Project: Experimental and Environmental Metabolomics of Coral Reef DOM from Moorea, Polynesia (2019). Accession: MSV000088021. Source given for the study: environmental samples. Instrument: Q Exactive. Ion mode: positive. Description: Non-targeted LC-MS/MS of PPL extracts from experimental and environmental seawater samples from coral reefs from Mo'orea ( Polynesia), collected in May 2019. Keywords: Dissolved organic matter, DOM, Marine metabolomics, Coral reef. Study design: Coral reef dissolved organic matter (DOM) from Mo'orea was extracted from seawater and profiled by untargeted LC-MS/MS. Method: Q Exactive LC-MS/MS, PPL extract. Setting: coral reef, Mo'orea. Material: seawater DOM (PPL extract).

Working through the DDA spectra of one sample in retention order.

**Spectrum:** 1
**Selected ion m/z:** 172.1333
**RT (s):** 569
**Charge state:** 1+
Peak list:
81.070  3
91.054  7 C7H7+ (loss of C2H11NO2)
93.070  6 C7H9+ (loss of C2H9NO2)
95.086  11 C7H11+ (loss of C2H7NO2)
109.101  62 C8H13+ (loss of CH5NO2)
111.081  4
111.117  4 C8H15+ (loss of CH3NO2)
119.086  11 C9H11+ (loss of 2 H2O + NH3)
136.112  6 C9H14N+ (loss of 2 H2O)
137.096  14 C9H13O+ (loss of H2O + NH3)
154.123  100 C9H16NO+ (loss of H2O)
155.107  5 C9H15O2+ (loss of NH3)
172.133  36 precursor
Assignment: The ion is C9H18NO2+. May be an in-source fragment.

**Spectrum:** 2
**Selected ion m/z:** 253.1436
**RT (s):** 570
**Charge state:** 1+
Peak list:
85.065  7 C5H9O+ (loss of C9H12O3)
93.070  3
95.049  5 C6H7O+ (loss of C8H14O3)
95.086  4
98.984  14
105.034  88 C7H5O+ (loss of C7H16O3)
107.086  3
121.101  3
131.107  3
133.101  3
163.075  100 C10H11O2+ (loss of C4H10O2)
203.180  4
235.133  3
Assignment: C14H21O4+; most likely C14H20O4 as [M+H]+. No structure assigned.

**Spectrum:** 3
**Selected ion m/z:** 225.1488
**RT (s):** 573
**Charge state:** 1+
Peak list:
81.070  35 C6H9+ (loss of C7H12O3)
85.065  28 C5H9O+ (loss of C8H12O2)
99.081  30 C6H11O+ (loss of C7H10O2)
105.070  16 C8H9+ (loss of C5H12O3)
109.065  17 C7H9O+ (loss of C6H12O2)
127.075  100 C7H11O2+ (loss of C6H10O)
133.101  16 C10H13+ (loss of C3H8O3)
147.117  16 C11H15+ (loss of C2H6O3)
149.133  14 C11H17+ (loss of C2H4O3)
165.091  22 C10H13O2+ (loss of C3H8O)
175.112  23 C12H15O+ (loss of CH6O2)
193.123  23 C12H17O2+ (loss of CH4O)
207.138  22 C13H19O2+ (loss of H2O)
225.149  24 precursor
Assignment: The ion is C13H21O3+.

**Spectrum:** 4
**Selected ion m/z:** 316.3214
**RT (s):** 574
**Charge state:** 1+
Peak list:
81.070  2 C6H9+
83.086  2 C6H11+
85.101  3 C6H13+
88.076  12
95.086  2 C7H11+
97.101  1 C7H13+
106.086  27
107.086  2 C8H11+
109.101  2 C8H13+
123.117  1
159.117  1
217.159  1
245.227  1
316.322  100 precursor
Assignment: The ion is C19H42NO2+.

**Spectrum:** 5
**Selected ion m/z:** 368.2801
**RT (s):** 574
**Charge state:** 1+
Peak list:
81.070  5 C6H9+
95.086  8 C7H11+
109.101  11 C8H13+
137.096  4
154.123  100 C9H16NO+
168.138  6 C10H18NO+
172.133  72 C9H18NO2+ (loss of C12H20O2)
182.154  4 C11H20NO+ (loss of C10H18O3)
186.149  5 C10H20NO2+ (loss of C11H18O2)
196.170  11 C12H22NO+ (loss of C9H16O3)
214.180  5 C12H24NO2+ (loss of C9H14O2)
315.232  4 C21H31O2+ (loss of 2 H2O + NH3)
333.243  5 C21H33O3+ (loss of H2O + NH3)
350.277  7
Assignment: The ion is C21H38NO4+.

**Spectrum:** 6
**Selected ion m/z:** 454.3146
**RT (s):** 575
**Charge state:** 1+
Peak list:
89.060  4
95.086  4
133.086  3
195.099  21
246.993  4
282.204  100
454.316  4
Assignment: Not annotated.

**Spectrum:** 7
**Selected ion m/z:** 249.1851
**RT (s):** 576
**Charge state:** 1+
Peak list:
95.086  14 C7H11+ (loss of C9H14O2)
107.086  14 C8H11+ (loss of C8H14O2)
119.086  39 C9H11+ (loss of C7H14O2)
121.101  14 C9H13+ (loss of C7H12O2)
133.101  30 C10H13+ (loss of C6H12O2)
147.117  17 C11H15+ (loss of C5H10O2)
173.133  54 C13H17+ (loss of C3H8O2)
175.058  15
187.148  17 C14H19+ (loss of C2H6O2)
189.164  42 C14H21+ (loss of C2H4O2)
203.180  14 C15H23+ (loss of CH2O2)
213.164  14 C16H21+ (loss of 2 H2O)
231.175  45 C16H23O+ (loss of H2O)
249.185  100 precursor
Assignment: The ion is C16H25O2+.

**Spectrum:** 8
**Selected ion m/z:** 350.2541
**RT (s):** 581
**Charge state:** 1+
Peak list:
81.070  3
91.054  11 C7H7+
93.070  100 C7H9+
95.049  4 C6H7O+
95.085  40 C7H11+
107.086  4 C8H11+
110.096  5 C7H12N+
125.096  50 C8H13O+
157.122  14 C9H17O2+ (loss of C8H19NO4)
Assignment: Ion formula probably C17H36NO6+. This ion alone may not settle the call.

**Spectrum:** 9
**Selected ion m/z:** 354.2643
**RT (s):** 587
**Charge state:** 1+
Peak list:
81.070  4
95.086  5 C7H11+
109.101  9 C8H13+
137.096  3
154.123  100 C9H16NO+
172.133  64 C9H18NO2+ (loss of C11H18O2)
336.253  4
Assignment: The ion is C20H36NO4+.

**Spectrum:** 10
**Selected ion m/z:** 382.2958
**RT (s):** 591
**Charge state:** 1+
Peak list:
95.086  5 C7H11+
109.101  12 C8H13+
137.096  4
154.123  100 C9H16NO+
168.139  4 C10H18NO+
172.133  75 C9H18NO2+
182.154  4 C11H20NO+
186.149  4 C10H20NO2+ (loss of C12H20O2)
210.186  3
364.291  6
Assignment: The ion is C22H40NO4+.

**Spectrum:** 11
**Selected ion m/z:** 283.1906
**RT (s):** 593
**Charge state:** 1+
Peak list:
81.070  29 C6H9+
85.065  21 C5H9O+ (loss of C11H18O3)
93.070  34 C7H9+ (loss of C9H18O4)
95.086  37 C7H11+ (loss of C9H16O4)
97.065  25 C6H9O+ (loss of C10H18O3)
107.086  32 C8H11+ (loss of C8H16O4)
109.101  25 C8H13+ (loss of C8H14O4)
113.060  100 C6H9O2+ (loss of C10H18O2)
135.117  72 C10H15+ (loss of C6H12O4)
147.117  22 C11H15+ (loss of C5H12O4)
153.128  73 C10H17O+ (loss of C6H10O3)
171.138  22 C10H19O2+ (loss of C6H8O2)
223.169  24 C14H23O2+ (loss of C2H4O2)
265.180  34 C16H25O3+ (loss of H2O)
Assignment: The ion is C16H27O4+.

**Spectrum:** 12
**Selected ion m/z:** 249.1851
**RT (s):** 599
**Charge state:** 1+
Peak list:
107.086  9 C8H11+ (loss of C8H14O2)
133.101  12 C10H13+ (loss of C6H12O2)
147.117  12 C11H15+ (loss of C5H10O2)
161.133  8 C12H17+ (loss of C4H8O2)
163.148  16 C12H19+ (loss of C4H6O2)
173.133  13 C13H17+ (loss of C3H8O2)
177.164  9 C13H21+ (loss of C3H4O2)
189.164  11 C14H21+ (loss of C2H4O2)
203.180  15 C15H23+ (loss of CH2O2)
207.174  9 C14H23O+ (loss of C2H2O)
213.164  39 C16H21+ (loss of 2 H2O)
221.190  8 C15H25O+ (loss of CO)
231.174  24 C16H23O+ (loss of H2O)
249.185  100 precursor
Assignment: C16H25O2+; most likely C16H24O2 as [M+H]+. No structure assigned.

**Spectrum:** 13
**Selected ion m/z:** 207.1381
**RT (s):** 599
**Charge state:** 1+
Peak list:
93.070  23 C7H9+ (loss of C6H10O2)
95.086  29 C7H11+ (loss of C6H8O2)
105.070  46 C8H9+ (loss of C5H10O2)
107.086  23 C8H11+ (loss of C5H8O2)
119.086  52 C9H11+ (loss of C4H8O2)
123.081  26 C8H11O+ (loss of C5H8O)
133.101  29 C10H13+ (loss of C3H6O2)
147.081  52 C10H11O+ (loss of C3H8O)
147.117  75 C11H15+ (loss of C2H4O2)
161.133  29 C12H17+ (loss of CH2O2)
165.114  30
189.128  61 C13H17O+ (loss of H2O)
189.164  24
207.138  100 precursor
Assignment: The ion is C13H19O2+.

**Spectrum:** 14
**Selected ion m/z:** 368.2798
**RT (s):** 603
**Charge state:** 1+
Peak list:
91.054  5 C7H7+
95.086  7 C7H11+
109.101  10 C8H13+
119.086  4 C9H11+
137.096  4
154.123  100 C9H16NO+
172.133  69 C9H18NO2+ (loss of C12H20O2)
186.149  5 C10H20NO2+ (loss of C11H18O2)
350.270  4
Assignment: The ion is C21H38NO4+.

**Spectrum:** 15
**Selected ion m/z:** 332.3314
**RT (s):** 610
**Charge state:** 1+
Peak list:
91.054  38 C7H7+
160.973  1
240.269  24 C16H34N+ (loss of C7H8)
332.331  100 precursor
Assignment: The ion is C23H42N+.

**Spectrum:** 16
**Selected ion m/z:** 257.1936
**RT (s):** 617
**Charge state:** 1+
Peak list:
77.006  5 C2H5OS+ (loss of C13H24)
81.070  9 C6H9+ (loss of C9H20OS)
83.086  6 C6H11+ (loss of C9H18OS)
91.021  2 C3H7OS+ (loss of C12H22)
95.086  13 C7H11+ (loss of C8H18OS)
97.101  7 C7H13+ (loss of C8H16OS)
109.101  10 C8H13+ (loss of C7H16OS)
111.117  5 C8H15+ (loss of C7H14OS)
123.117  7 C9H15+ (loss of C6H14OS)
133.068  3 C6H13OS+ (loss of C9H16)
137.133  4 C10H17+ (loss of C5H12OS)
151.148  3 C11H19+ (loss of C4H10OS)
207.211  3 C15H27+ (loss of H2OS)
257.193  100 precursor
Assignment: The ion is C15H29OS+.

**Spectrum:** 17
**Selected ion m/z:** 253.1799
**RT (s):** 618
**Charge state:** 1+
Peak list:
93.070  34 C7H9+ (loss of C8H16O3)
95.085  31 C7H11+ (loss of C8H14O3)
105.070  48 C8H9+ (loss of C7H16O3)
107.085  28 C8H11+ (loss of C7H14O3)
119.085  58 C9H11+ (loss of C6H14O3)
133.101  33 C10H13+ (loss of C5H12O3)
139.075  26 C8H11O2+ (loss of C7H14O)
147.080  55
161.132  100 C12H17+ (loss of C3H8O3)
185.132  30 C14H17+ (loss of CH8O3)
193.159  30 C13H21O+ (loss of C2H4O2)
203.143  56 C14H19O+ (loss of CH6O2)
221.154  65 C14H21O2+ (loss of CH4O)
253.180  40 precursor
Assignment: The ion is C15H25O3+.

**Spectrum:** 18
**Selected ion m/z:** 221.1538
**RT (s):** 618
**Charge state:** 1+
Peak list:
81.070  16 C6H9+ (loss of C8H12O2)
93.070  29 C7H9+ (loss of C7H12O2)
95.086  18 C7H11+ (loss of C7H10O2)
105.070  33 C8H9+ (loss of C6H12O2)
107.086  23 C8H11+ (loss of C6H10O2)
119.086  48 C9H11+ (loss of C5H10O2)
133.101  24 C10H13+ (loss of C4H8O2)
147.081  60 C10H11O+ (loss of C4H10O)
159.117  16 C12H15+ (loss of C2H6O2)
161.096  24 C11H13O+ (loss of C3H8O)
161.133  100 C12H17+ (loss of C2H4O2)
185.133  25 C14H17+ (loss of 2 H2O)
203.143  61 C14H19O+ (loss of H2O)
221.154  85 precursor
Assignment: The ion is C14H21O2+. Possibly an in-source product of 17.

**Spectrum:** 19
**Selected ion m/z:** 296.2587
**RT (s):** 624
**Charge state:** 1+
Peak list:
81.070  72 C6H9+
83.086  26 C6H11+
93.070  38 C7H9+
95.086  73 C7H11+
107.086  37 C8H11+ (loss of C10H23NO2)
109.101  42 C8H13+ (loss of C10H21NO2)
121.101  59 C9H13+ (loss of C9H21NO2)
123.117  26 C9H15+ (loss of C9H19NO2)
135.117  52 C10H15+ (loss of C8H19NO2)
153.128  51 C10H17O+ (loss of C8H17NO)
233.227  42 C17H29+ (loss of CH5NO2)
243.211  27 C18H27+ (loss of 2 H2O + NH3)
261.222  45 C18H29O+ (loss of H2O + NH3)
279.232  100 C18H31O2+ (loss of NH3)
Assignment: The ion is C18H34NO2+.

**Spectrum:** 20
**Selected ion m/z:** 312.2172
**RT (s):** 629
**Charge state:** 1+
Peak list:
81.070  5 C6H9+
91.054  12 C7H7+
93.070  9 C7H9+
95.086  14 C7H11+
109.101  100 C8H13+
119.086  33 C9H11+ (loss of C8H19NO4)
137.096  99 C9H13O+ (loss of C8H17NO3)
154.123  4 C9H16NO+ (loss of C8H14O3)
155.107  40 C9H15O2+ (loss of C8H15NO2)
158.118  4
169.122  26 C10H17O2+ (loss of C7H13NO2)
249.149  4 C15H21O3+ (loss of C2H9NO)
263.164  34 C16H23O3+ (loss of CH7NO)
271.209  8
Assignment: The ion is C17H30NO4+.

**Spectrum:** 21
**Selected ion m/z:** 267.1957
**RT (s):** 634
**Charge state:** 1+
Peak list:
81.070  40 C6H9+ (loss of C10H18O3)
93.070  47 C7H9+ (loss of C9H18O3)
95.086  32 C7H11+ (loss of C9H16O3)
105.070  44 C8H9+ (loss of C8H18O3)
107.086  43 C8H11+ (loss of C8H16O3)
119.086  50 C9H11+ (loss of C7H16O3)
133.101  50 C10H13+ (loss of C6H14O3)
139.075  32 C8H11O2+ (loss of C8H16O)
147.081  44
161.096  36
175.148  99 C13H19+ (loss of C3H8O3)
217.159  52 C15H21O+ (loss of CH6O2)
235.169  100 C15H23O2+ (loss of CH4O)
267.197  59 precursor
Assignment: The ion is C16H27O3+.

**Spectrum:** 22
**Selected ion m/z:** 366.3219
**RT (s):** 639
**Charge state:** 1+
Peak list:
83.086  12 C6H11+
85.101  100 C6H13+
87.044  10 C4H7O2+
89.060  86
99.117  10 C7H15+
103.075  8 C5H11O2+
117.091  11 C6H13O2+
133.086  34
141.164  13 C10H21+
185.190  13 C12H25O+ (loss of C7H19NO4)
191.128  6 C9H19O4+ (loss of C10H25NO)
229.216  8
273.243  16 C16H33O3+ (loss of C3H11NO2)
349.295  40 C19H41O5+ (loss of NH3)
Assignment: C19H44NO5+; most likely C19H40O5 as [M+NH4]+. No structure assigned.

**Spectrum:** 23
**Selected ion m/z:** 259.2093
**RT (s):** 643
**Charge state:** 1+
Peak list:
77.006  7 C2H5OS+ (loss of C13H26)
81.070  4 C6H9+ (loss of C9H22OS)
83.086  11 C6H11+ (loss of C9H20OS)
85.101  3 C6H13+ (loss of C9H18OS)
87.026  4 C4H7S+ (loss of C11H24O)
91.021  5 C3H7OS+ (loss of C12H24)
95.086  5 C7H11+ (loss of C8H20OS)
97.101  11 C7H13+ (loss of C8H18OS)
109.101  2 C8H13+ (loss of C7H18OS)
111.117  3 C8H15+ (loss of C7H16OS)
115.058  2 C6H11S+ (loss of C9H20O)
129.018  2
189.131  3 C10H21OS+ (loss of C5H10)
259.209  100 precursor
Assignment: C15H31OS+; most likely C15H30OS as [M+H]+. No structure assigned.

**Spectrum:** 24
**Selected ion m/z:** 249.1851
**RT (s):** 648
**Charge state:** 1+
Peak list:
81.070  17 C6H9+ (loss of C10H16O2)
93.070  29 C7H9+ (loss of C9H16O2)
95.086  21 C7H11+ (loss of C9H14O2)
105.070  24 C8H9+ (loss of C8H16O2)
107.086  26 C8H11+ (loss of C8H14O2)
119.086  27 C9H11+ (loss of C7H14O2)
121.101  21 C9H13+ (loss of C7H12O2)
133.101  27 C10H13+ (loss of C6H12O2)
147.081  20 C10H11O+ (loss of C6H14O)
147.117  22 C11H15+ (loss of C5H10O2)
161.096  24 C11H13O+ (loss of C5H12O)
189.164  50 C14H21+ (loss of C2H4O2)
231.175  29 C16H23O+ (loss of H2O)
249.185  100 precursor
Assignment: The ion is C16H25O2+.

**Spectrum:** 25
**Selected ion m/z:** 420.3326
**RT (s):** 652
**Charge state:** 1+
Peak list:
109.101  5 C8H13+
111.117  100 C8H15+
129.018  15 C5H5O4+
139.003  3
155.107  5 C9H15O2+
157.013  9
172.133  10 C9H18NO2+
173.117  6 C9H17O3+
185.081  10 C9H13O4+
199.169  51 C12H23O2+
259.154  3
Assignment: Ion formula probably C22H46NO6+.

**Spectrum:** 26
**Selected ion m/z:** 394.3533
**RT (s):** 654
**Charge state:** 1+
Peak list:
85.065  5 C5H9O+
85.101  46 C6H13+
87.044  10 C4H7O2+
89.060  93
107.070  6 C4H11O3+
133.086  52
151.097  9 C6H15O4+
177.112  13
195.123  100 C8H19O5+ (loss of C13H29N)
249.185  24
266.212  6
281.211  21
377.327  77 C21H45O5+ (loss of NH3)
394.348  50
Assignment: C21H48NO5+; most likely C21H44O5 as [M+NH4]+. No structure assigned. Likely class: Organooxygen compounds.
Ranked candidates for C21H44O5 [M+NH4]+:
- 2-[2-[2-(2-tridecoxyethoxy)ethoxy]ethoxy]ethanol, CCCCCCCCCCCCCOCCOCCOCCOCCO, p=39%
- 2-[2-[2-[2-(11-methyldodecoxy)ethoxy]ethoxy]ethoxy]ethanol, CC(C)CCCCCCCCCCOCCOCCOCCOCCO, p=11%
- CCCCCCCCCC(C)CCOCCOCCOCCOCCO (in silico), p=3%
- not listed, p=47%

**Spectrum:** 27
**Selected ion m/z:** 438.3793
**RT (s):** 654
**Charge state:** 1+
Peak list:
85.101  40 C6H13+
87.044  5 C4H7O2+
89.060  100
103.039  10 C4H7O3+
103.075  7 C5H11O2+
105.034  6 C7H5O+
133.086  75
151.097  6 C6H15O4+
163.076  8
177.112  13
195.123  5 C8H19O5+
210.185  5 C13H24NO+
239.149  51 C10H23O6+ (loss of C13H29N)
421.353  43 C23H49O6+ (loss of NH3)
Assignment: C23H52NO6+; most likely C23H48O6 as [M+NH4]+. No structure assigned.
Ranked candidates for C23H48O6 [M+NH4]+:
- 2-[2-[2-[2-(2-tridecoxyethoxy)ethoxy]ethoxy]ethoxy]ethanol, CCCCCCCCCCCCCOCCOCCOCCOCCOCCO, p=30%
- not listed, p=70%

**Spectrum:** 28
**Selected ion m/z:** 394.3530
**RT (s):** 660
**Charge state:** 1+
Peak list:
85.101  33 C6H13+
89.060  100
107.070  7 C4H11O3+
133.086  57
151.097  9 C6H15O4+
177.112  13
195.123  85 C8H19O5+ (loss of C13H29N)
377.327  61 C21H45O5+ (loss of NH3)
394.349  7 precursor
Assignment: C21H48NO5+; most likely C21H44O5 as [M+NH4]+. No structure assigned. Likely class: Organooxygen compounds.
Ranked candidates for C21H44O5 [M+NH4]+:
- 2-[2-[2-(2-tridecoxyethoxy)ethoxy]ethoxy]ethanol, CCCCCCCCCCCCCOCCOCCOCCOCCO, p=13%
- 2-[2-[2-(2-tridecan-7-yloxyethoxy)ethoxy]ethoxy]ethanol, CCCCCCC(CCCCCC)OCCOCCOCCOCCO, p=6%
- CCCCCCCCCCCC(C)OCCOCCOCCOCCO (in silico), p=4%
- not listed, p=77%

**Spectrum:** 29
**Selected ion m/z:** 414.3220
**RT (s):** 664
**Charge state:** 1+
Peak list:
81.070  5 C6H9+
85.101  12 C6H13+
93.070  22 C7H9+
95.086  5 C7H11+
107.086  6 C8H11+
109.101  4 C8H13+
125.096  4 C8H13O+
133.101  27 C10H13+
151.112  16 C10H15O+
179.107  5 C11H15O2+
187.148  9 C14H19+
229.180  100 C13H25O3+ (loss of C10H19NO2)
257.175  7 C14H25O4+ (loss of C9H19NO)
397.296  7 C23H41O5+ (loss of NH3)
Assignment: The ion is C23H44NO5+.

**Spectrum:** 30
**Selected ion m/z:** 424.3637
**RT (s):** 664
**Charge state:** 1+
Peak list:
85.101  17 C6H13+
89.060  100
95.086  7 C7H11+
109.101  9 C8H13+
111.117  8 C8H15+
133.086  56
177.113  11
182.154  17 C11H20NO+
196.170  7 C12H22NO+
214.180  28 C12H24NO2+
228.196  11 C13H26NO2+ (loss of C9H24O4)
239.148  37 C10H23O6+ (loss of C12H27N)
392.316  8
407.338  23 C22H47O6+ (loss of NH3)
Assignment: The ion is C22H50NO6+. Likely class: Organooxygen compounds.
